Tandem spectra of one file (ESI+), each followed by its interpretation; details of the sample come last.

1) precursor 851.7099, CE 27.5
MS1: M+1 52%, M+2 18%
81.070 | 75 [C6H9+] / 83.086 | 60 [C6H11+] / 95.086 | 73 [C7H11+] / 121.102 | 58 / 135.117 | 53 / 547.473 | 199 / 569.455 | 224 [C35H62NaO4+] / 575.504 | 211 / 597.486 | 229 [C37H66NaO4+] / 851.711 | 1000 [C53H96NaO6+ precursor]
Identity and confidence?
Ion C53H96NaO6+, likely [M+Na]+ of C53H96O6; structure open. Retention 1160 s.

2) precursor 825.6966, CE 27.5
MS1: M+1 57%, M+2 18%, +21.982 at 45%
81.071 | 77 [C6H9+] / 95.086 | 103 [C7H11+] / 109.102 | 71 [C8H13+] / 521.458 | 199 / 543.440 | 199 [C33H60NaO4+] / 549.489 | 110 / 571.471 | 112 [C35H64NaO4+] / 575.505 | 86 / 597.486 | 100 [C37H66NaO4+] / 825.696 | 1000 [C51H94NaO6+ precursor]
Identity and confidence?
Ion C51H94NaO6+, likely [M+Na]+ of C51H94O6; structure open. Retention 1163 s.

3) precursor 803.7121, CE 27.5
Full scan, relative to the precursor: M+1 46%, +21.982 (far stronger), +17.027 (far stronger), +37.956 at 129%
57.071 | 477 [C4H9+] / 67.055 | 415 [C5H7+] / 69.071 | 482 [C5H9+] / 71.086 | 451 [C5H11+] / 81.071 | 691 [C6H9+] / 83.086 | 609 [C6H11+] / 95.086 | 1000 [C7H11+] / 97.102 | 536 [C7H13+] / 109.102 | 601 [C8H13+] / 521.458 | 412 [C33H61O4+]
What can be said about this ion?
Ion C51H95O6+, likely [M+H]+ of C51H94O6; structure open. Retention 1164 s.

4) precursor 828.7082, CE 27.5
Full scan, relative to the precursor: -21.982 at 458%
69.071 | 69 [C5H9+] / 81.071 | 118 [C6H9+] / 83.086 | 100 [C6H11+] / 95.086 | 131 [C7H11+] / 96.963 | 92 / 97.102 | 80 [C7H13+] / 109.102 | 72 [C8H13+] / 545.451 | 77 / 573.484 | 128 / 828.705 | 1000 [C50H95NNaO6+ precursor]
Identity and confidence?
The ion is C50H95NNaO6+. This ion alone may not settle the call. Retention 1167 s.

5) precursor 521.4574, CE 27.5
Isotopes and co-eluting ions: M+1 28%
57.071 | 678 [C4H9+] / 69.071 | 514 [C5H9+] / 71.086 | 633 [C5H11+] / 81.071 | 660 [C6H9+] / 83.086 | 624 [C6H11+] / 85.102 | 432 [C6H13+] / 95.086 | 1000 [C7H11+] / 97.102 | 442 [C7H13+] / 109.102 | 656 [C8H13+] / 521.457 | 496 [C33H61O4+ precursor]
Which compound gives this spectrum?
The ion is C33H61O4+. Retention 1171 s.

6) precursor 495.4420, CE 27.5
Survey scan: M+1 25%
57.071 | 1000 [C4H9+] / 71.086 | 896 [C5H11+] / 81.071 | 443 [C6H9+] / 83.086 | 289 [C6H11+] / 85.102 | 600 [C6H13+] / 95.086 | 859 [C7H11+] / 97.102 | 230 [C7H13+] / 109.102 | 577 [C8H13+] / 123.117 | 240 / 495.442 | 420 [C31H59O4+ precursor]
Identity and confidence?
The ion is C31H59O4+. Likely class: Glycerolipids. Retention 1171 s.

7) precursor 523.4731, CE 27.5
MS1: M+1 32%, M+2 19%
57.071 | 1000 [C4H9+] / 69.071 | 285 [C5H9+] / 71.086 | 980 [C5H11+] / 81.071 | 510 [C6H9+] / 83.086 | 355 [C6H11+] / 85.102 | 662 [C6H13+] / 95.086 | 859 [C7H11+] / 97.102 | 268 [C7H13+] / 109.102 | 520 [C8H13+] / 523.473 | 377 [C33H63O4+ precursor]
Annotation?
The ion is C33H63O4+. Likely class: Glycerolipids. Retention 1182 s.

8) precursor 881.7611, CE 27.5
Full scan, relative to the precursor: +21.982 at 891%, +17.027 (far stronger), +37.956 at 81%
67.055 | 521 [C5H7+] / 81.071 | 880 [C6H9+] / 83.086 | 571 [C6H11+] / 95.086 | 1000 [C7H11+] / 97.102 | 463 [C7H13+] / 109.102 | 605 [C8H13+] / 121.102 | 591 / 135.117 | 548 / 261.222 | 773 [C18H29O+] / 599.504 | 731 [C39H67O4+]
What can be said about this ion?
Ion formula probably C57H101O6+. Retention 1182 s.

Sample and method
Organism: Homo sapiens
Instrument: Thermo Q Exactive Orbitrap
Preparation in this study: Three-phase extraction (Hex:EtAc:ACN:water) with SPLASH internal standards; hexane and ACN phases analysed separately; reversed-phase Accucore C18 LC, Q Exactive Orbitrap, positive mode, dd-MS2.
Material: adipose tissue
Extract: hexane phase (neutral lipids)
Clinical group: healthy
Sample: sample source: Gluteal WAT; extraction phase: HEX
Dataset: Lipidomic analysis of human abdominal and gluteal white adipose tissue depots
